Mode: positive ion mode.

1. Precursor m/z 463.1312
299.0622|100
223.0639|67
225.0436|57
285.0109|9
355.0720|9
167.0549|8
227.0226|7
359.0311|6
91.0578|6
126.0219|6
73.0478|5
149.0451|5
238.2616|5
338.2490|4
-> The ion is C23H22F3N2O3S+. Eluted at 1184 s.
Annotated peaks: 359.0311 C17H9F2N2O3S+; 299.0622 C16H13NO3S+•; 167.0549 C6H12FO2S+; 126.0219 C2H8NO3S+; 91.0578 C4H11S+

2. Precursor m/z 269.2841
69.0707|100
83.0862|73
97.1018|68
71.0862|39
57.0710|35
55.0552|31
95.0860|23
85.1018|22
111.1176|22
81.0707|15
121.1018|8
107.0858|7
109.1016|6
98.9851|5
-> The ion is C18H37O+. Class: Fatty Acyls. Eluted at 1147 s.
Annotated peaks: 111.1176 C8H15+; 109.1016 C8H13+; 97.1018 C7H13+; 95.0860 C7H11+; 85.1018 C6H13+; 83.0862 C6H11+; 81.0707 C6H9+; 71.0862 C5H11+; 69.0707 C5H9+; 57.0710 C4H9+; 55.0552 C4H7+

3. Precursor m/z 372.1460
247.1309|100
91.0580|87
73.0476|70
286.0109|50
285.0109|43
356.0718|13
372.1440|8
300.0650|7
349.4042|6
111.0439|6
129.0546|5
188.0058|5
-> Unknown. Eluted at 1155 s.

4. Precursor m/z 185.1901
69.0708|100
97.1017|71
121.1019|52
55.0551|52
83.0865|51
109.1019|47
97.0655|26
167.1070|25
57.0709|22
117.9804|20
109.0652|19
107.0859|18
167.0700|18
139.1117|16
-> C12H25O+; most likely C12H24O as [M+H]+. No structure assigned. Eluted at 1102 s.
Annotated peaks: 97.1017 C7H13+; 83.0865 C6H11+; 69.0708 C5H9+; 57.0709 C4H9+; 55.0551 C4H7+

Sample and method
Organism: Mus musculus
Acquired on: Q-Exactive
Study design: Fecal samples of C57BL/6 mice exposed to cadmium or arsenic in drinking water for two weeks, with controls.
Material: feces
Medium: drinking water
Strain: C57BL/6
Time: 2 weeks exposure
Method: nanoLC Q-Exactive positive DDA
Title: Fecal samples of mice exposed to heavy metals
